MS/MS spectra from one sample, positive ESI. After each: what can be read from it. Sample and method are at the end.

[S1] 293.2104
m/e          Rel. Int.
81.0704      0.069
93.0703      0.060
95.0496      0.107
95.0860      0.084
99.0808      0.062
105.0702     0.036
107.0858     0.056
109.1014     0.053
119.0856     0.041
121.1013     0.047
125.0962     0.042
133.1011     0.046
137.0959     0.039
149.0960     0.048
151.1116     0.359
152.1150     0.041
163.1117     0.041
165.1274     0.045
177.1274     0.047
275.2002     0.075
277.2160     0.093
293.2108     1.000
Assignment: The ion is C18H29O3+. Class: Fatty Acyls. Elutes at 5.1 min.
Fragment ions: 81.0704 = C6H9+; 93.0703 = C7H9+; 95.0496 = C6H7O+; 95.0860 = C7H11+; 99.0808 = C6H11O+; 105.0702 = C8H9+; 107.0858 = C8H11+; 109.1014 = C8H13+; 119.0856 = C9H11+; 133.1011 = C10H13+; 137.0959 = C9H13O+; 151.1116 = C10H15O+; 163.1117 = C11H15O+; 165.1274 = C11H17O+; 177.1274 = C12H17O+; 275.2002 = C18H27O2+ (H2O lost); 293.2108 = precursor

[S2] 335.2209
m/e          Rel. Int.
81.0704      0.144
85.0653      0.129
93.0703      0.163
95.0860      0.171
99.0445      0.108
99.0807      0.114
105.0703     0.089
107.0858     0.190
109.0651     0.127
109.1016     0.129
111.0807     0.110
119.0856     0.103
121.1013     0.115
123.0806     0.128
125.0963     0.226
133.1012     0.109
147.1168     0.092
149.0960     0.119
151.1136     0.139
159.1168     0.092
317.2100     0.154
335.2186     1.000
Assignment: No annotation. Elutes at 4.6 min.

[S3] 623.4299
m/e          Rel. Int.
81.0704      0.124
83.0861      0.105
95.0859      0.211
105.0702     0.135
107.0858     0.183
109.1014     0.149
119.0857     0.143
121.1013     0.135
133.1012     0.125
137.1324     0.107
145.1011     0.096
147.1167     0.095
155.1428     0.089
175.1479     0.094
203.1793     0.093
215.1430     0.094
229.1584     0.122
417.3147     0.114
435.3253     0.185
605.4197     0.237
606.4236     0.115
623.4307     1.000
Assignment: The ion is C39H59O6+. Elutes at 5.5 min.
Fragment ions: 81.0704 = C6H9+; 83.0861 = C6H11+; 95.0859 = C7H11+; 105.0702 = C8H9+; 107.0858 = C8H11+; 109.1014 = C8H13+; 119.0857 = C9H11+; 133.1012 = C10H13+; 137.1324 = C10H17+; 145.1011 = C11H13+; 147.1167 = C11H15+; 155.1428 = C10H19O+; 175.1479 = C13H19+; 203.1793 = C15H23+; 215.1430 = C15H19O+; 229.1584 = C16H21O+; 417.3147 = C30H41O+; 435.3253 = C30H43O2+; 605.4197 = C39H57O5+ (H2O lost); 623.4307 = precursor

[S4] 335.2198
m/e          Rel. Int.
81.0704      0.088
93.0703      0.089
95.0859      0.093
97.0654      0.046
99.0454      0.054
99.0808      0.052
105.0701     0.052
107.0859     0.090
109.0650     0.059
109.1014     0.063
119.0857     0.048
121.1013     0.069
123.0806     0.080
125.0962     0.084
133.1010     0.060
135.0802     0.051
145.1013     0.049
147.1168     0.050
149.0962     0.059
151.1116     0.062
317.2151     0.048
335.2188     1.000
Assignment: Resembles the [M+H-H2O]+ spectrum of FA 18:3;O2 (m/z 293.2111); the precursor differs by +C2H2O. That gives C20H31O4+. Treat the relationship as a lead only. Elutes at 4.9 min.
Fragment ions: 81.0704 = C6H9+; 93.0703 = C7H9+; 95.0859 = C7H11+; 97.0654 = C6H9O+; 105.0701 = C8H9+; 107.0859 = C8H11+; 109.0650 = C7H9O+; 109.1014 = C8H13+; 119.0857 = C9H11+; 133.1010 = C10H13+; 145.1013 = C11H13+; 147.1168 = C11H15+; 151.1116 = C10H15O+; 335.2188 = precursor

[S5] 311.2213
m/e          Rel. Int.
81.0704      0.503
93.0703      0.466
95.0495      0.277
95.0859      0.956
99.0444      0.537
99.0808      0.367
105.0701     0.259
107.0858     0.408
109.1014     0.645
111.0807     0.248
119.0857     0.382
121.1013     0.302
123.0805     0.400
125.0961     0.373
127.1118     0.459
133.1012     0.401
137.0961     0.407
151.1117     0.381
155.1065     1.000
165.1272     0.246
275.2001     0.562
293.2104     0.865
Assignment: The ion is C18H31O4+. Elutes at 4.7 min.
Fragment ions: 81.0704 = C6H9+; 93.0703 = C7H9+; 95.0495 = C6H7O+; 95.0859 = C7H11+; 99.0444 = C5H7O2+; 99.0808 = C6H11O+; 105.0701 = C8H9+; 107.0858 = C8H11+; 109.1014 = C8H13+; 111.0807 = C7H11O+; 119.0857 = C9H11+; 127.1118 = C8H15O+; 133.1012 = C10H13+; 137.0961 = C9H13O+; 151.1117 = C10H15O+; 155.1065 = C9H15O2+; 165.1272 = C11H17O+; 275.2001 = C18H27O2+ (2 H2O lost); 293.2104 = C18H29O3+ (H2O lost)

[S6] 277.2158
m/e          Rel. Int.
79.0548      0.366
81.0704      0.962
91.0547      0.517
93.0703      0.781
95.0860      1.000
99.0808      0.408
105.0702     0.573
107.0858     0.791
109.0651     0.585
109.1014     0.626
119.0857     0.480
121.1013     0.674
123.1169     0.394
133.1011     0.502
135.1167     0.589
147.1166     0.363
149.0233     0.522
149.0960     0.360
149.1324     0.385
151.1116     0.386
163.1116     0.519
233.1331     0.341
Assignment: Level 3: C18H28O2 | [M+H]+ | FA 18:4 or isomer. Class: fatty acid. Elutes at 4.8 min.
Fragment ions: 79.0548 = C6H7+; 81.0704 = C6H9+; 91.0547 = C7H7+; 93.0703 = C7H9+; 95.0860 = C7H11+; 99.0808 = C6H11O+; 105.0702 = C8H9+; 107.0858 = C8H11+; 109.0651 = C7H9O+; 109.1014 = C8H13+; 119.0857 = C9H11+; 123.1169 = C9H15+; 133.1011 = C10H13+; 135.1167 = C10H15+; 147.1166 = C11H15+; 149.1324 = C11H17+; 151.1116 = C10H15O+; 163.1116 = C11H15O+

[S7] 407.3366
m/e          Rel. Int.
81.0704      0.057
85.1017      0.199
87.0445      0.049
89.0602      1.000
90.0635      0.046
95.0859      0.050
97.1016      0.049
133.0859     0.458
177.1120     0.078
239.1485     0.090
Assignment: [M+H]+ of C22H46O6. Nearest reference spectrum Laureth-5, CCCCCCCCCCCCOCCOCCOCCOCCOCCO; the fit is partial, so an isomer is as likely. The spectrum does not place double bonds or branches. Compound class: Organooxygen compounds. Elutes at 5.4 min.
Fragment ions: 85.1017 = C6H13+; 87.0445 = C4H7O2+; 97.1016 = C7H13+; 239.1485 = C10H23O6+

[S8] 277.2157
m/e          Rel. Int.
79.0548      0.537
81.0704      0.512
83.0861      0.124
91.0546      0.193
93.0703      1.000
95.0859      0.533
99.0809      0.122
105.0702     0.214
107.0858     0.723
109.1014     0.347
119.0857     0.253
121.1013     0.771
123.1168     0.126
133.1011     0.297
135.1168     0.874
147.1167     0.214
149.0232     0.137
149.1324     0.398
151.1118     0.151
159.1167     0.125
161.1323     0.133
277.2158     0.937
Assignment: The ion is C18H29O2+. Elutes at 5.1 min.
Fragment ions: 79.0548 = C6H7+; 81.0704 = C6H9+; 83.0861 = C6H11+; 91.0546 = C7H7+; 93.0703 = C7H9+; 95.0859 = C7H11+; 99.0809 = C6H11O+; 105.0702 = C8H9+; 107.0858 = C8H11+; 109.1014 = C8H13+; 119.0857 = C9H11+; 123.1168 = C9H15+; 133.1011 = C10H13+; 135.1168 = C10H15+; 147.1167 = C11H15+; 149.1324 = C11H17+; 151.1118 = C10H15O+; 159.1167 = C12H15+; 161.1323 = C12H17+; 277.2158 = precursor

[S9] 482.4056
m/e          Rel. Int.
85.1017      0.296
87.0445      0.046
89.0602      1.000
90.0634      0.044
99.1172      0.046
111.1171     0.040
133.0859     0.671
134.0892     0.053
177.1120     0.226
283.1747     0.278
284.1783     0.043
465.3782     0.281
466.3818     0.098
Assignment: Likely formula C25H52O7 ([M+NH4]+, ion C25H56NO7+). Elutes at 5.5 min.
Fragment ions: 85.1017 = C6H13+; 87.0445 = C4H7O2+; 99.1172 = C7H15+; 111.1171 = C8H15+; 283.1747 = C12H27O7+; 465.3782 = C25H53O7+ (NH3 lost)
Possible structures for C25H52O7 [M+NH4]+ (probability): CCCCCCCCCCCCCOCCOCCOCCOCCOCCOCCO (0.30); CC(C)CCCCCCCCCCOCCOCCOCCOCCOCCOCCO (0.09); other (0.61)

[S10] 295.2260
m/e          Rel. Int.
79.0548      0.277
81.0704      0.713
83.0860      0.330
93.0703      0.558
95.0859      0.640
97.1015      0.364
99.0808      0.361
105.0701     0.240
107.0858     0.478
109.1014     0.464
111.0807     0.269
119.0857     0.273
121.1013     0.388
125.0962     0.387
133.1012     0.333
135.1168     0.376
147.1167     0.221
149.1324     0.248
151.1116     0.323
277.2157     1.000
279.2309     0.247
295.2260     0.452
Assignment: The ion is C18H31O3+. Elutes at 5.0 min.
Fragment ions: 79.0548 = C6H7+; 81.0704 = C6H9+; 83.0860 = C6H11+; 93.0703 = C7H9+; 95.0859 = C7H11+; 97.1015 = C7H13+; 99.0808 = C6H11O+; 105.0701 = C8H9+; 107.0858 = C8H11+; 109.1014 = C8H13+; 111.0807 = C7H11O+; 119.0857 = C9H11+; 133.1012 = C10H13+; 135.1168 = C10H15+; 147.1167 = C11H15+; 149.1324 = C11H17+; 151.1116 = C10H15O+; 277.2157 = C18H29O2+ (H2O lost); 295.2260 = precursor

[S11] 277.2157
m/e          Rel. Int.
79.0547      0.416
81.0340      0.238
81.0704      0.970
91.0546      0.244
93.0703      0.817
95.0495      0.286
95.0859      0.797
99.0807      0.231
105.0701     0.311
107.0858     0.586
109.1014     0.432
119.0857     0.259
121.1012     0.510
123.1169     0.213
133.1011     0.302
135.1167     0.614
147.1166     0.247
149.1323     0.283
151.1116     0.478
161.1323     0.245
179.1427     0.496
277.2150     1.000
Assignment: The ion is C18H29O2+. Possibly formed in the source. Elutes at 5.3 min.
Fragment ions: 79.0547 = C6H7+; 81.0340 = C5H5O+; 81.0704 = C6H9+; 91.0546 = C7H7+; 93.0703 = C7H9+; 95.0495 = C6H7O+; 95.0859 = C7H11+; 99.0807 = C6H11O+; 105.0701 = C8H9+; 107.0858 = C8H11+; 109.1014 = C8H13+; 119.0857 = C9H11+; 123.1169 = C9H15+; 133.1011 = C10H13+; 135.1167 = C10H15+; 147.1166 = C11H15+; 149.1323 = C11H17+; 151.1116 = C10H15O+; 161.1323 = C12H17+; 179.1427 = C12H19O+ (C6H10O lost); 277.2150 = precursor

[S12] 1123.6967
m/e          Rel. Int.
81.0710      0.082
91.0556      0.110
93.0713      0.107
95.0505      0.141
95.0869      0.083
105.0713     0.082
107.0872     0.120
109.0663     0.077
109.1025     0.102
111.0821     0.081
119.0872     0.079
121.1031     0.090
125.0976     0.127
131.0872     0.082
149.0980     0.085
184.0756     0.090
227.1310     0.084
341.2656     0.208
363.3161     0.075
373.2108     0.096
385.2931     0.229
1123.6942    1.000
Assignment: Unassigned. Elutes at 5.4 min.

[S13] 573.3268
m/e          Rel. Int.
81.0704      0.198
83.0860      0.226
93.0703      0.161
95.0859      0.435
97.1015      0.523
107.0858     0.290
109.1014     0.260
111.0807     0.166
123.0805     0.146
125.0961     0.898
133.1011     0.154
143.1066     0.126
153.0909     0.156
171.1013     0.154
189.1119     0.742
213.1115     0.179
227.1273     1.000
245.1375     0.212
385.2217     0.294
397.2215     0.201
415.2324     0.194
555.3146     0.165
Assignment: Ion formula probably C29H49O11+. This ion alone may not settle the call. Elutes at 4.9 min.
Fragment ions: 81.0704 = C6H9+; 83.0860 = C6H11+; 93.0703 = C7H9+; 95.0859 = C7H11+; 97.1015 = C7H13+; 107.0858 = C8H11+; 109.1014 = C8H13+; 111.0807 = C7H11O+; 133.1011 = C10H13+; 143.1066 = C8H15O2+; 153.0909 = C9H13O2+; 171.1013 = C9H15O3+; 189.1119 = C9H17O4+; 213.1115 = C11H17O4+; 227.1273 = C12H19O4+; 245.1375 = C12H21O5+; 385.2217 = C20H33O7+; 397.2215 = C21H33O7+; 415.2324 = C21H35O8+; 555.3146 = C29H47O10+ (H2O lost)

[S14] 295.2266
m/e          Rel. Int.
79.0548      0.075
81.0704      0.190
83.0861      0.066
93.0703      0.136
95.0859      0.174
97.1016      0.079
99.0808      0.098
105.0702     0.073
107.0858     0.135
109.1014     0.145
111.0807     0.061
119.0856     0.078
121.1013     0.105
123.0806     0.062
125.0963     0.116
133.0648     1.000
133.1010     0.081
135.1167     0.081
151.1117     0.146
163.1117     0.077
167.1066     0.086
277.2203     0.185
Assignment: The ion is C18H31O3+. Elutes at 4.8 min.
Fragment ions: 79.0548 = C6H7+; 81.0704 = C6H9+; 83.0861 = C6H11+; 93.0703 = C7H9+; 95.0859 = C7H11+; 97.1016 = C7H13+; 99.0808 = C6H11O+; 105.0702 = C8H9+; 107.0858 = C8H11+; 109.1014 = C8H13+; 111.0807 = C7H11O+; 119.0856 = C9H11+; 133.0648 = C9H9O+; 133.1010 = C10H13+; 135.1167 = C10H15+; 151.1117 = C10H15O+; 163.1117 = C11H15O+; 167.1066 = C10H15O2+

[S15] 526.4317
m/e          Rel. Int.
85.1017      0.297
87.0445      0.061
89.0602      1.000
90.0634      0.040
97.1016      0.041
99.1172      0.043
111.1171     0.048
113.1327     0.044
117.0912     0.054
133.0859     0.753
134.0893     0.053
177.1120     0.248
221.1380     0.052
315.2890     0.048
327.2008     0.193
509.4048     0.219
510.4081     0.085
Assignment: Likely formula C27H56O8 ([M+NH4]+, ion C27H60NO8+). Class: Organooxygen compounds. Elutes at 5.5 min.
Fragment ions: 85.1017 = C6H13+; 87.0445 = C4H7O2+; 97.1016 = C7H13+; 99.1172 = C7H15+; 111.1171 = C8H15+; 113.1327 = C8H17+; 117.0912 = C6H13O2+; 327.2008 = C14H31O8+; 509.4048 = C27H57O8+ (NH3 lost)
Possible structures for C27H56O8 [M+NH4]+ (probability): CCCCCCCCCCCCCOCCOCCOCCOCCOCCOCCOCCO (0.19); CCCCCCCCCCCC(C)OCCOCCOCCOCCOCCOCCOCCO (in silico) (0.10); other (0.71)

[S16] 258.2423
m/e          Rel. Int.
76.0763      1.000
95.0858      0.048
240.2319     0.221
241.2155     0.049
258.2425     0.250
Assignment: C15H31NO2, seen as [M+H]+. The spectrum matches Lauric isopropanolamide, CCCCCCCCCCCC(=O)NCC(C)O (MSI level 2). The spectrum does not place double bonds or branches. Belongs to Fatty Acyls. Elutes at 5.1 min.
Fragment ions: 76.0763 = C3H10NO+; 95.0858 = C7H11+; 240.2319 = C15H30NO+ (H2O lost); 241.2155 = C15H29O2+ (NH3 lost); 258.2425 = precursor

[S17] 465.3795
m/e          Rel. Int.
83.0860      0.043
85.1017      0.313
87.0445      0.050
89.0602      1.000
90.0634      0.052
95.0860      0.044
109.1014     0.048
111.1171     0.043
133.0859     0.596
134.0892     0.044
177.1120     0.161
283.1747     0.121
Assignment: Likely formula C25H52O7 ([M+H]+, ion C25H53O7+). Class: Organooxygen compounds. Elutes at 5.5 min.
Fragment ions: 83.0860 = C6H11+; 85.1017 = C6H13+; 87.0445 = C4H7O2+; 95.0860 = C7H11+; 109.1014 = C8H13+; 111.1171 = C8H15+; 283.1747 = C12H27O7+
Possible structures for C25H52O7 [M+H]+ (probability): CCCCCCCCCCCCCOCCOCCOCCOCCOCCOCCO (0.30); CC(C)CCCCCCCCCCOCCOCCOCCOCCOCCOCCO (0.05); other (0.65)

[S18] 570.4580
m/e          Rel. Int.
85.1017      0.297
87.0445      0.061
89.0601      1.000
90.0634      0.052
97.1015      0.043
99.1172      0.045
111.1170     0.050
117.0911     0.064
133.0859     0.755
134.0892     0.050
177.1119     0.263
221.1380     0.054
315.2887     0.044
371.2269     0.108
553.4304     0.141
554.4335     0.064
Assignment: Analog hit: Polidocanol | CCCCCCCCCCCCOCCOCCOCCOCCOCCOCCOCCOCCOCCO | [M+NH4]+ | delta -30.0106 | -CH2O. Formula C29H60O9, [M+NH4]+. The scaffold is a hypothesis. Elutes at 5.5 min.
Fragment ions: 85.1017 = C6H13+; 87.0445 = C4H7O2+; 89.0601 = C4H9O2+; 97.1015 = C7H13+; 99.1172 = C7H15+; 111.1170 = C8H15+; 117.0911 = C6H13O2+; 133.0859 = C6H13O3+; 177.1119 = C8H17O4+; 221.1380 = C10H21O5+; 371.2269 = C16H35O9+; 553.4304 = C29H61O9+ (NH3 lost)

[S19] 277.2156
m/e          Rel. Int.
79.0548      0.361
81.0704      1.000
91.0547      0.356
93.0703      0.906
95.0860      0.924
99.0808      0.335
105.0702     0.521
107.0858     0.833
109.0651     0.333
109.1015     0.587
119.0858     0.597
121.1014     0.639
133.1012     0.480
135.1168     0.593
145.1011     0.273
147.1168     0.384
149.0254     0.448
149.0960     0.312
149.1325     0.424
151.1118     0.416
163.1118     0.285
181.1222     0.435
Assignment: Not annotated. Elutes at 5.0 min.

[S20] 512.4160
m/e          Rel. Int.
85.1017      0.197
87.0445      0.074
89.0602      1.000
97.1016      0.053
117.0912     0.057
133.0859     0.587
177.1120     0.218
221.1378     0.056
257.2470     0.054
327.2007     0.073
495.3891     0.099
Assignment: The ion is C26H58NO8+. Class: Organooxygen compounds. Elutes at 5.5 min.
Fragment ions: 85.1017 = C6H13+; 87.0445 = C4H7O2+; 89.0602 = C4H9O2+; 97.1016 = C7H13+; 117.0912 = C6H13O2+; 133.0859 = C6H13O3+; 177.1120 = C8H17O4+; 221.1378 = C10H21O5+; 257.2470 = C16H33O2+; 327.2007 = C14H31O8+; 495.3891 = C26H55O8+ (NH3 lost)

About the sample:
Listed for the study as a whole: Homo sapiens, environmental samples
Acquired on: Orbitrap (Q-Exactive)
Study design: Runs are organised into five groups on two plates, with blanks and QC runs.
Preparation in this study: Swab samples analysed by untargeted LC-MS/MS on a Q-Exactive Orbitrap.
Sample metadata: material: swab
MassIVE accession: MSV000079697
